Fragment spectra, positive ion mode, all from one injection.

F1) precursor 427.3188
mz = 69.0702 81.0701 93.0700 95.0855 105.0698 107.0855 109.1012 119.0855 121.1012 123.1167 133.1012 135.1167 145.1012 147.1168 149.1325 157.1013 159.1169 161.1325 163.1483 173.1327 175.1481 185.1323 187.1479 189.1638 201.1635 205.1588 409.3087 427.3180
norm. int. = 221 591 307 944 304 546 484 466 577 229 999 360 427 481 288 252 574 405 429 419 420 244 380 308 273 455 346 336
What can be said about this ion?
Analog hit: 24-oxocholesterol (LMST01010133) | CC(C)C(=O)CCC(C)C1CCC2C3CC=C4CC(O)CCC4(C)C3CCC12C | [M+H-H2O]+ | delta +43.9898 | +CO2. Ion formula C28H43O3+. Most simply a carboxyl group added, position undetermined. The link is tentative. RT 4.9 min.
Assigned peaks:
  69.0702 C5H9+
  81.0701 C6H9+
  93.0700 C7H9+
  95.0855 C7H11+
  105.0698 C8H9+
  107.0855 C8H11+
  109.1012 C8H13+
  119.0855 C9H11+
  123.1167 C9H15+
  135.1167 C10H15+
  145.1012 C11H13+
  147.1168 C11H15+
  149.1325 C11H17+
  157.1013 C12H13+
  159.1169 C12H15+
  161.1325 C12H17+
  163.1483 C12H19+
  173.1327 C13H17+
  175.1481 C13H19+
  185.1323 C14H17+
  187.1479 C14H19+
  189.1638 C14H21+
  201.1635 C15H21+
  409.3087 C28H41O2+ loss of H2O
  427.3180 C28H43O3+ precursor

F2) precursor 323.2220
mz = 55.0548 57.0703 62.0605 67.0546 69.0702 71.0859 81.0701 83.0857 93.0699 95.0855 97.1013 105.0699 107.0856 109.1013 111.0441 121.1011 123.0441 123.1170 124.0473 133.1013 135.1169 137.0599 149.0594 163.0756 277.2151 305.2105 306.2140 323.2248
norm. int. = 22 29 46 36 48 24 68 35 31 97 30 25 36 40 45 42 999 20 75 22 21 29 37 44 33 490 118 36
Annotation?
The ion is C19H31O4+. RT 4.9 min.
Assigned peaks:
  69.0702 C5H9+
  81.0701 C6H9+
  95.0855 C7H11+
  111.0441 C6H7O2+
  123.0441 C7H7O2+
  163.0756 C10H11O2+ loss of C9H20O2
  305.2105 C19H29O3+ loss of H2O
  323.2248 C19H31O4+ precursor

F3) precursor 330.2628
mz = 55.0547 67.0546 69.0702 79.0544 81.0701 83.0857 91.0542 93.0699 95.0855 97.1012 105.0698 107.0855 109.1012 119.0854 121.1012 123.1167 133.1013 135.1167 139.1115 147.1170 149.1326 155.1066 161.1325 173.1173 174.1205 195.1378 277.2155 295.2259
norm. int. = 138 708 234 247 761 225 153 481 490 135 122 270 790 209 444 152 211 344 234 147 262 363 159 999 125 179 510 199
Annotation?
Likely formula C18H32O4 ([M+NH4]+, ion C18H36NO4+). RT 4.9 min.
Assigned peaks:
  55.0547 C4H7+
  67.0546 C5H7+
  69.0702 C5H9+
  79.0544 C6H7+
  81.0701 C6H9+
  83.0857 C6H11+
  91.0542 C7H7+
  93.0699 C7H9+
  95.0855 C7H11+
  97.1012 C7H13+
  105.0698 C8H9+
  107.0855 C8H11+
  109.1012 C8H13+
  119.0854 C9H11+
  123.1167 C9H15+
  135.1167 C10H15+ loss of C8H21NO4
  139.1115 C9H15O+ loss of C9H21NO3
  147.1170 C11H15+ loss of C7H21NO4
  149.1326 C11H17+ loss of C7H19NO4
  155.1066 C9H15O2+ loss of C9H21NO2
  161.1325 C12H17+ loss of C6H19NO4
  173.1173 C9H17O3+ loss of C9H19NO
  277.2155 C18H29O2+ loss of 2 H2O + NH3
  295.2259 C18H31O3+ loss of H2O + NH3

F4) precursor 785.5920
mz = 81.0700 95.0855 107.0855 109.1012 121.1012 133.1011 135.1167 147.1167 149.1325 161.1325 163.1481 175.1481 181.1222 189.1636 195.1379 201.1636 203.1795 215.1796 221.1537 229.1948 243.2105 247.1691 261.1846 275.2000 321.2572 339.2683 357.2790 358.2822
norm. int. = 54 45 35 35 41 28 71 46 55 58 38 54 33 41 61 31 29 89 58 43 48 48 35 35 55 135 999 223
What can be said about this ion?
The ion is C48H81O8+. Likely class: Steroids and steroid derivatives. RT 4.9 min.
Possible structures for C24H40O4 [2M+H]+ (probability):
  Hyodeoxycholic acid, CC(CCC(=O)O)C1CCC2C3CC(O)C4CC(O)CCC4(C)C3CCC12C 30%
  ChenoDeoxyCholic acid, CC(CCC(=O)O)C1CCC2C3C(O)CC4CC(O)CCC4(C)C3CCC12C 12%
  CC(CCC(=O)O)C1CCC2C3CCC4CC(O)CCC4(C)C3C(O)CC12C 4%
  something else 54%
Assigned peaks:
  81.0700 C6H9+
  95.0855 C7H11+
  135.1167 C10H15+
  147.1167 C11H15+
  149.1325 C11H17+
  161.1325 C12H17+
  175.1481 C13H19+
  189.1636 C14H21+
  195.1379 C12H19O2+
  215.1796 C16H23+
  221.1537 C14H21O2+
  229.1948 C17H25+
  243.2105 C18H27+
  247.1691 C16H23O2+
  321.2572 C24H33+
  339.2683 C24H35O+
  357.2790 C24H37O2+

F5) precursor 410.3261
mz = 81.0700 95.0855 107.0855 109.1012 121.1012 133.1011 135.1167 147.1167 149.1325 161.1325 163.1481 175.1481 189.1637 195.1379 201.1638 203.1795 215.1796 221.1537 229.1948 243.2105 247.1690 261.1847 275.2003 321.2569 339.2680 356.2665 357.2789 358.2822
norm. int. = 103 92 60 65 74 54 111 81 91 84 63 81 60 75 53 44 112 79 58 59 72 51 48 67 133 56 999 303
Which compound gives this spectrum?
[M+NH4]+ of Deoxycholic acid (C24H40O4); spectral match. CC12C(O)CC3C(CCC4CC(O)CCC43C)C1CCC2C(C)CCC(=O)O Could also be ChenoDeoxyCholic acid (CC(CCC(=O)O)C1CCC2C3C(O)CC4CC(O)CCC4(C)C3CCC12C). RT 5.0 min.
Assigned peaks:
  81.0700 C6H9+
  95.0855 C7H11+
  107.0855 C8H11+
  109.1012 C8H13+
  135.1167 C10H15+
  147.1167 C11H15+
  149.1325 C11H17+
  161.1325 C12H17+
  163.1481 C12H19+
  175.1481 C13H19+
  189.1637 C14H21+
  195.1379 C12H19O2+
  201.1638 C15H21+
  215.1796 C16H23+ loss of C8H21NO4
  221.1537 C14H21O2+ loss of C10H23NO2
  321.2569 C24H33+ loss of H11NO4
  339.2680 C24H35O+ loss of H9NO3
  357.2789 C24H37O2+ loss of 2 H2O + NH3

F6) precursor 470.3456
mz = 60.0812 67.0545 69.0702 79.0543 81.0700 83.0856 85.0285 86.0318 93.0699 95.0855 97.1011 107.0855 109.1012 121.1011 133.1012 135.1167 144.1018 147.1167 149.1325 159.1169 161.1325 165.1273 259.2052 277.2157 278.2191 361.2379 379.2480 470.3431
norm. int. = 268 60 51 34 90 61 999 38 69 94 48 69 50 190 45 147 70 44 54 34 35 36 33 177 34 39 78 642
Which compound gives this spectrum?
Fragments are those of a acylcarnitine. Mass fits CAR 19:2;O2, C26H47NO6, as [M+H]+. RT 5.0 min.
Assigned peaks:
  60.0812 C3H10N+
  67.0545 C5H7+
  69.0702 C5H9+
  81.0700 C6H9+
  83.0856 C6H11+
  85.0285 C4H5O2+
  93.0699 C7H9+
  95.0855 C7H11+
  97.1011 C7H13+
  107.0855 C8H11+
  109.1012 C8H13+
  135.1167 C10H15+
  144.1018 C7H14NO2+
  147.1167 C11H15+
  149.1325 C11H17+
  277.2157 C18H29O2+ loss of C8H19NO4
  470.3431 C26H48NO6+ precursor

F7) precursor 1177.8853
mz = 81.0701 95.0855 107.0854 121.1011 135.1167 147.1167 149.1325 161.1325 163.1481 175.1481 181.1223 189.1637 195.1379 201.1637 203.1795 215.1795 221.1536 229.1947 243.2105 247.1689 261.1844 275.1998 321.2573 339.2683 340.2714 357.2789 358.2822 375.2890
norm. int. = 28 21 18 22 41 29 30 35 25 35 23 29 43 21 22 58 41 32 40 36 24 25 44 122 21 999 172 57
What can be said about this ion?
Unknown. RT 5.0 min.

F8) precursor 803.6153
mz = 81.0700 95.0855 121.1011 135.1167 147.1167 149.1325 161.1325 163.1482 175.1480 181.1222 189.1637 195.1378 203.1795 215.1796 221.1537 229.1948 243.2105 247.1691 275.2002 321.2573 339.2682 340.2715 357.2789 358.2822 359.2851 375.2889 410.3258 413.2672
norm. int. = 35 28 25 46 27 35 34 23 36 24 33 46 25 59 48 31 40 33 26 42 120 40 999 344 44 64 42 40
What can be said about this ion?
Unassigned. RT 5.0 min.

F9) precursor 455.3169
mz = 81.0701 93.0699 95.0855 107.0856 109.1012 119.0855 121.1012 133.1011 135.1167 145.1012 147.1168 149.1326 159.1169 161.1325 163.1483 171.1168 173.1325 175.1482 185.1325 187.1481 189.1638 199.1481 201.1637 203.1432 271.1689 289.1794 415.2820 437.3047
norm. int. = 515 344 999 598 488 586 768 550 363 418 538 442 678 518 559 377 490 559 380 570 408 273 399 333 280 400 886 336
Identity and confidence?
The ion is C29H43O4+. RT 5.0 min.
Assigned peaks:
  81.0701 C6H9+
  93.0699 C7H9+
  95.0855 C7H11+
  107.0856 C8H11+
  109.1012 C8H13+
  119.0855 C9H11+
  135.1167 C10H15+
  145.1012 C11H13+
  147.1168 C11H15+
  149.1326 C11H17+
  159.1169 C12H15+
  161.1325 C12H17+
  163.1483 C12H19+
  171.1168 C13H15+
  173.1325 C13H17+
  175.1482 C13H19+
  185.1325 C14H17+
  187.1481 C14H19+
  189.1638 C14H21+
  199.1481 C15H19+
  201.1637 C15H21+
  203.1432 C14H19O+
  271.1689 C18H23O2+ loss of C11H20O2
  289.1794 C18H25O3+ loss of C11H18O
  415.2820 C26H39O4+ loss of C3H4
  437.3047 C29H41O3+ loss of H2O

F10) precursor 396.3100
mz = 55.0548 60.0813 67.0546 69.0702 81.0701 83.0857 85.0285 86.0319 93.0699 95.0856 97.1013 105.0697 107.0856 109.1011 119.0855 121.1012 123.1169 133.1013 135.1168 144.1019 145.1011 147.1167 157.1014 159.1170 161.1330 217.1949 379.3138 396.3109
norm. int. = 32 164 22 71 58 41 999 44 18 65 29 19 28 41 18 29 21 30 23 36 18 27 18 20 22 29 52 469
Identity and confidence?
CAR 16:2, C23H41NO4, [M+H]+; acylcarnitine by its class-specific fragments. RT 5.0 min.
Assigned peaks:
  60.0813 C3H10N+
  69.0702 C5H9+
  81.0701 C6H9+
  83.0857 C6H11+
  85.0285 C4H5O2+
  95.0856 C7H11+
  109.1011 C8H13+
  396.3109 C23H42NO4+ precursor

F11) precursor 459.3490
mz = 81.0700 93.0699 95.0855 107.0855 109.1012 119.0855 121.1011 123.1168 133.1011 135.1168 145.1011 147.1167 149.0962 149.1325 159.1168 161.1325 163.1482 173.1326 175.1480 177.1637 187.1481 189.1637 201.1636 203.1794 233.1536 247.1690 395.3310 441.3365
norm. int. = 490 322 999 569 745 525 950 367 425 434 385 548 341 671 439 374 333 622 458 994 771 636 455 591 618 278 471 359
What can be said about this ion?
Likely formula C29H46O4 ([M+H]+, ion C29H47O4+). RT 5.0 min.
Assigned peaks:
  81.0700 C6H9+
  93.0699 C7H9+
  95.0855 C7H11+
  107.0855 C8H11+
  109.1012 C8H13+
  119.0855 C9H11+
  123.1168 C9H15+
  135.1168 C10H15+
  145.1011 C11H13+
  147.1167 C11H15+
  149.0962 C10H13O+
  149.1325 C11H17+
  159.1168 C12H15+
  161.1325 C12H17+
  163.1482 C12H19+
  173.1326 C13H17+
  175.1480 C13H19+
  177.1637 C13H21+
  187.1481 C14H19+
  189.1637 C14H21+
  201.1636 C15H21+
  203.1794 C15H23+
  233.1536 C15H21O2+
  247.1690 C16H23O2+
  395.3310 C28H43O+ loss of CH2O2 + H2O
  441.3365 C29H45O3+ loss of H2O

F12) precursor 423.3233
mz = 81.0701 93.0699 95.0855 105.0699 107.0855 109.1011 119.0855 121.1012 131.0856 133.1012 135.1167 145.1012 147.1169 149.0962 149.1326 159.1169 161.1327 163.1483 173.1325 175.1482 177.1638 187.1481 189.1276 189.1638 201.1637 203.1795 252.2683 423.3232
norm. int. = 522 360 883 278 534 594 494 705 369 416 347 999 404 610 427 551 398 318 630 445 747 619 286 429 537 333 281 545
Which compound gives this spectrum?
The ion is C29H43O2+. RT 5.0 min.
Assigned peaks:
  81.0701 C6H9+
  93.0699 C7H9+
  95.0855 C7H11+
  105.0699 C8H9+
  107.0855 C8H11+
  109.1011 C8H13+
  119.0855 C9H11+
  131.0856 C10H11+
  135.1167 C10H15+
  145.1012 C11H13+
  147.1169 C11H15+
  149.0962 C10H13O+
  149.1326 C11H17+
  159.1169 C12H15+
  161.1327 C12H17+
  163.1483 C12H19+
  173.1325 C13H17+
  175.1482 C13H19+
  177.1638 C13H21+
  187.1481 C14H19+
  189.1276 C13H17O+
  189.1638 C14H21+
  201.1637 C15H21+
  203.1795 C15H23+
  423.3232 C29H43O2+ precursor

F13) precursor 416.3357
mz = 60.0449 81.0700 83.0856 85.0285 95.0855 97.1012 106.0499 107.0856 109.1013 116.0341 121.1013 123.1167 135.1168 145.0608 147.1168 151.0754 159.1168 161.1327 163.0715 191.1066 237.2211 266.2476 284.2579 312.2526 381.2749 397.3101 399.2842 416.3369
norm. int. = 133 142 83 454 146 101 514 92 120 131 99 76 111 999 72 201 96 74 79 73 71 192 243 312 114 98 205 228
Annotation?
acylcarnitine; CAR 16:0;O; C23H45NO5; [M+H]+. RT 5.0 min.
Assigned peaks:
  60.0449 C2H6NO+
  81.0700 C6H9+
  83.0856 C6H11+
  85.0285 C4H5O2+
  95.0855 C7H11+
  97.1012 C7H13+
  106.0499 C3H8NO3+
  107.0856 C8H11+
  109.1013 C8H13+
  116.0341 C4H6NO3+
  123.1167 C9H15+
  135.1168 C10H15+
  147.1168 C11H15+
  151.0754 C9H11O2+
  159.1168 C12H15+
  161.1327 C12H17+
  191.1066 C12H15O2+
  237.2211 C16H29O+ loss of C7H17NO4
  266.2476 C17H32NO+ loss of C6H14O4
  284.2579 C17H34NO2+ loss of C6H12O3
  312.2526 C18H34NO3+ loss of C5H12O2
  416.3369 C23H46NO5+ precursor

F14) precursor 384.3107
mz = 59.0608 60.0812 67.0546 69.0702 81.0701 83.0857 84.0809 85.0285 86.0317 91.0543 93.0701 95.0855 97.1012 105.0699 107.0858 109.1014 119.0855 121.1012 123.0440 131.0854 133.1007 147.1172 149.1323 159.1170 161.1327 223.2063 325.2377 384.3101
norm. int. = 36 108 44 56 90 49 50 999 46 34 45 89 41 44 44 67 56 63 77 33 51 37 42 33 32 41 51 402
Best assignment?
Fragments are those of a acylcarnitine. Mass fits CAR 15:1, C22H41NO4, as [M+H]+. RT 5.0 min.
Assigned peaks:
  60.0812 C3H10N+
  67.0546 C5H7+
  69.0702 C5H9+
  81.0701 C6H9+
  83.0857 C6H11+
  84.0809 C5H10N+
  85.0285 C4H5O2+
  93.0701 C7H9+
  95.0855 C7H11+
  97.1012 C7H13+
  105.0699 C8H9+
  107.0858 C8H11+
  109.1014 C8H13+
  119.0855 C9H11+
  123.0440 C7H7O2+
  149.1323 C11H17+
  223.2063 C15H27O+ loss of C7H15NO3
  325.2377 C19H33O4+ loss of C3H9N
  384.3101 C22H42NO4+ precursor

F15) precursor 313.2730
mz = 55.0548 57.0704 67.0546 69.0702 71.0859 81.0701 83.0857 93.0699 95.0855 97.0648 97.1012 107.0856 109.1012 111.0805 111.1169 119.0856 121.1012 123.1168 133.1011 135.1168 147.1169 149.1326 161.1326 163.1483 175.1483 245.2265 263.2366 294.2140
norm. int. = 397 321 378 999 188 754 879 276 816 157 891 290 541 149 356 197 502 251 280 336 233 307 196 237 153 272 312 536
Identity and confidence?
The ion is C19H37O3+. RT 5.1 min.
Assigned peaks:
  55.0548 C4H7+
  57.0704 C4H9+
  67.0546 C5H7+
  69.0702 C5H9+
  71.0859 C5H11+
  81.0701 C6H9+
  83.0857 C6H11+
  93.0699 C7H9+
  95.0855 C7H11+
  97.0648 C6H9O+
  97.1012 C7H13+
  107.0856 C8H11+
  109.1012 C8H13+
  111.0805 C7H11O+
  111.1169 C8H15+
  119.0856 C9H11+ loss of C10H26O3
  123.1168 C9H15+ loss of C10H22O3
  135.1168 C10H15+ loss of C9H22O3
  147.1169 C11H15+ loss of C8H22O3
  149.1326 C11H17+ loss of C8H20O3
  161.1326 C12H17+ loss of C7H20O3
  163.1483 C12H19+ loss of C7H18O3
  245.2265 C18H29+ loss of CH8O3
  263.2366 C18H31O+ loss of CH6O2

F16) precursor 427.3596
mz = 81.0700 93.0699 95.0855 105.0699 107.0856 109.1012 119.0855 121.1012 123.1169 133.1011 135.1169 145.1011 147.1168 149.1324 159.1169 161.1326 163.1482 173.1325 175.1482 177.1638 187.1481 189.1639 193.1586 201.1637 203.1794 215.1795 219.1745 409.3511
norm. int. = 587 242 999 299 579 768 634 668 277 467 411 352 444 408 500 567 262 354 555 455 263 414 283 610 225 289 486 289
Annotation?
The ion is C29H47O2+. RT 5.1 min.
Assigned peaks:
  81.0700 C6H9+
  93.0699 C7H9+
  95.0855 C7H11+
  105.0699 C8H9+
  107.0856 C8H11+
  109.1012 C8H13+
  119.0855 C9H11+
  123.1169 C9H15+
  135.1169 C10H15+
  145.1011 C11H13+
  147.1168 C11H15+
  149.1324 C11H17+
  159.1169 C12H15+
  161.1326 C12H17+
  163.1482 C12H19+
  173.1325 C13H17+
  175.1482 C13H19+
  177.1638 C13H21+
  187.1481 C14H19+
  189.1639 C14H21+
  193.1586 C13H21O+
  201.1637 C15H21+
  203.1794 C15H23+
  215.1795 C16H23+
  219.1745 C15H23O+

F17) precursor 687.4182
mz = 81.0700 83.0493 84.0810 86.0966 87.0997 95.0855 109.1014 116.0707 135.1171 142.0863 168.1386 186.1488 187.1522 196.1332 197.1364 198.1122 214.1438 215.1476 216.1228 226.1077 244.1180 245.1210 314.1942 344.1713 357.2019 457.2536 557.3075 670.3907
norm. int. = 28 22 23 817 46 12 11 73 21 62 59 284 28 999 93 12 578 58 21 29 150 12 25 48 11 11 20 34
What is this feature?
Likely formula C33H55N3O11 ([M+NH4]+, ion C33H59N4O11+). RT 5.1 min.
Possible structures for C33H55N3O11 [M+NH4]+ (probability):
  CC(C)C1OC(=O)C(C(C)C)N(C)C(=O)C(C(C)C)OC(=O)C(C(C)C(=O)O)N(C)C(=O)C(C(C)C)OC(=O)C(C(C)C)N(C)C1=O (in silico) 20%
  CC(C)C1OC(=O)C(C(C)C)N(C)C(=O)C(C(C)C)OC(=O)C(C(C)C)N(C)C(=O)C(C(C)C(=O)O)OC(=O)C(C(C)C)N(C)C1=O (in silico) 3%
  something else 77%
Assigned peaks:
  86.0966 C5H12N+
  116.0707 C5H10NO2+
  142.0863 C7H12NO2+
  168.1386 C10H18NO+
  186.1488 C10H20NO2+
  196.1332 C11H18NO2+
  214.1438 C11H20NO3+
  244.1180 C11H18NO5+
  344.1713 C16H26NO7+

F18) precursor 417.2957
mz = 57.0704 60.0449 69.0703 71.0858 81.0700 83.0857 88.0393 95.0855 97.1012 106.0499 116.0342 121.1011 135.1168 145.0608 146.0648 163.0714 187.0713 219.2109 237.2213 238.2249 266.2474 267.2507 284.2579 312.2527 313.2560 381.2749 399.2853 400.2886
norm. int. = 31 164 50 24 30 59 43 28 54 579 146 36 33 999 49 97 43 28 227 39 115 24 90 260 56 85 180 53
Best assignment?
Likely formula C21H40N2O6 ([M+H]+, ion C21H41N2O6+). RT 5.1 min.
Possible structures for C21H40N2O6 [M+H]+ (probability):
  CCCCCCCCCCCCCC(O)CC(=O)NCC(=O)NC(CO)C(=O)O (in silico) 15%
  CC(C)CCCCCCCCCCC(O)CC(=O)NCC(=O)NC(CO)C(=O)O (in silico) 6%
  something else 79%
Assigned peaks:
  60.0449 C2H6NO+
  69.0703 C5H9+
  83.0857 C6H11+
  88.0393 C3H6NO2+
  97.1012 C7H13+
  106.0499 C3H8NO3+
  116.0342 C4H6NO3+
  145.0608 C5H9N2O3+
  163.0714 C5H11N2O4+
  187.0713 C7H11N2O4+
  237.2213 C16H29O+ loss of C5H12N2O5
  266.2474 C17H32NO+ loss of C4H9NO5
  284.2579 C17H34NO2+ loss of C4H7NO4
  312.2527 C18H34NO3+ loss of C3H7NO3
  381.2749 C21H37N2O4+ loss of 2 H2O
  399.2853 C21H39N2O5+ loss of H2O

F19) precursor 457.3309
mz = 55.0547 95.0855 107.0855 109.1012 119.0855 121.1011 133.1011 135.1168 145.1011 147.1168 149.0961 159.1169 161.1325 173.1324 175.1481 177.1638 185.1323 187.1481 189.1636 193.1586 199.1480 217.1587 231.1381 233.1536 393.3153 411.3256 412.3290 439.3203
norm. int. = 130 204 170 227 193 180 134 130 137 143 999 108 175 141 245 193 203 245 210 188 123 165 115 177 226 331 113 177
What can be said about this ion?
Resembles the [M+H]+ spectrum of Betulonic acid (C=C(C)C1CCC2(C(=O)O)CCC3(C)C(CCC4C5(C)CCC(=O)C(C)(C)C5CCC43C)C12, m/z 455.3520); the precursor differs by +O -CH2. Formula C29H44O4, [M+H]+. The link is tentative. RT 5.1 min.
Assigned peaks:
  95.0855 C7H11+
  107.0855 C8H11+
  109.1012 C8H13+
  119.0855 C9H11+
  135.1168 C10H15+
  145.1011 C11H13+
  147.1168 C11H15+
  149.0961 C10H13O+
  159.1169 C12H15+
  161.1325 C12H17+
  173.1324 C13H17+
  175.1481 C13H19+
  177.1638 C13H21+
  185.1323 C14H17+
  187.1481 C14H19+
  189.1636 C14H21+
  193.1586 C13H21O+
  217.1587 C15H21O+
  233.1536 C15H21O2+
  393.3153 C28H41O+ loss of CH2O2 + H2O
  411.3256 C28H43O2+ loss of CH2O2
  439.3203 C29H43O3+ loss of H2O

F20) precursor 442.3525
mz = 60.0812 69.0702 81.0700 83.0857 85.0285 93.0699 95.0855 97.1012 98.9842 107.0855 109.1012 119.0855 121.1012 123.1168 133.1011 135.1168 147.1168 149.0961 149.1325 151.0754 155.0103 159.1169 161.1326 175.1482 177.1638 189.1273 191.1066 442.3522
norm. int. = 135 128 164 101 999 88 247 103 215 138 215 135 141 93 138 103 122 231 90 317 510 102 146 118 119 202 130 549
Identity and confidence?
Level 3: CAR 18:1;O | C25H47NO5 | [M+H]+. RT 5.1 min.
Assigned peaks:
  60.0812 C3H10N+
  69.0702 C5H9+
  81.0700 C6H9+
  83.0857 C6H11+
  85.0285 C4H5O2+
  93.0699 C7H9+
  95.0855 C7H11+
  97.1012 C7H13+
  107.0855 C8H11+
  109.1012 C8H13+
  119.0855 C9H11+
  123.1168 C9H15+
  135.1168 C10H15+
  147.1168 C11H15+
  149.0961 C10H13O+
  149.1325 C11H17+
  151.0754 C9H11O2+
  159.1169 C12H15+
  161.1326 C12H17+
  175.1482 C13H19+
  177.1638 C13H21+
  189.1273 C13H17O+
  191.1066 C12H15O2+
  442.3522 C25H48NO5+ precursor

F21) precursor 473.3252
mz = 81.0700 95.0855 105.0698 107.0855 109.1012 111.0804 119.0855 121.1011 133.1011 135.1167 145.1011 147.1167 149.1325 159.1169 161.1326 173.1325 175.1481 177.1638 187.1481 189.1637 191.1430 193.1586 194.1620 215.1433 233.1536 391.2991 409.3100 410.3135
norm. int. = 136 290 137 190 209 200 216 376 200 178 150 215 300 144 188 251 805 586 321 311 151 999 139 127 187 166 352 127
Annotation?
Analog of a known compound (C=C(C)C1CCC2(C(=O)O)CCC3(C)C(CCC4C5(C)CCC(=O)C(C)(C)C5C(O)CC43C)C12); mass difference +1.9793, +O -CH2. Formula C29H44O5, [M+H]+. The scaffold is a hypothesis. RT 5.1 min.
Assigned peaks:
  81.0700 C6H9+
  95.0855 C7H11+
  105.0698 C8H9+
  107.0855 C8H11+
  109.1012 C8H13+
  111.0804 C7H11O+
  119.0855 C9H11+
  135.1167 C10H15+
  145.1011 C11H13+
  147.1167 C11H15+
  149.1325 C11H17+
  159.1169 C12H15+
  161.1326 C12H17+
  173.1325 C13H17+
  175.1481 C13H19+
  177.1638 C13H21+
  187.1481 C14H19+
  189.1637 C14H21+
  191.1430 C13H19O+
  193.1586 C13H21O+
  215.1433 C15H19O+
  233.1536 C15H21O2+
  391.2991 C28H39O+ loss of CH6O4
  409.3100 C28H41O2+ loss of CH2O2 + H2O

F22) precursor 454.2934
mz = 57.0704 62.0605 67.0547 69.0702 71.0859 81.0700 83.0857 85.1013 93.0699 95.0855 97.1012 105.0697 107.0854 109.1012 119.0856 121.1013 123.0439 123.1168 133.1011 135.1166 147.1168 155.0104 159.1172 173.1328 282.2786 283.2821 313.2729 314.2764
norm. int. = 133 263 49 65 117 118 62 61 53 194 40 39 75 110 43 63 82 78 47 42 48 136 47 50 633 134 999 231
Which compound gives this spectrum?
lysophosphatidylethanolamine; LPE 16:0; C21H44NO7P; [M+H]+. Branching and the place of the chain on the backbone are not determined. RT 5.1 min.
Assigned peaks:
  57.0704 C4H9+
  62.0605 C2H8NO+
  67.0547 C5H7+
  69.0702 C5H9+
  71.0859 C5H11+
  81.0700 C6H9+
  83.0857 C6H11+
  85.1013 C6H13+
  93.0699 C7H9+
  95.0855 C7H11+
  97.1012 C7H13+
  107.0854 C8H11+
  109.1012 C8H13+
  119.0856 C9H11+
  123.0439 C7H7O2+
  123.1168 C9H15+
  135.1166 C10H15+
  147.1168 C11H15+
  155.0104 C3H8O5P+
  159.1172 C12H15+
  173.1328 C13H17+
  282.2786 C18H36NO+ loss of C3H9O6P
  313.2729 C19H37O3+ loss of C2H8NO4P

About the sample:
Sample origin: Mus musculus
Mass spectrometer: Q Exactive
Study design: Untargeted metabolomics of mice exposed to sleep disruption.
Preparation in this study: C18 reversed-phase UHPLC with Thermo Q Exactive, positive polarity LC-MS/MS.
Sample metadata: method: C18 reversed-phase UHPLC, positive mode, Q Exactive; treatment: sleep disruption (group not specified); strain: C57BL/6N
Dataset: ONR MouseStudy
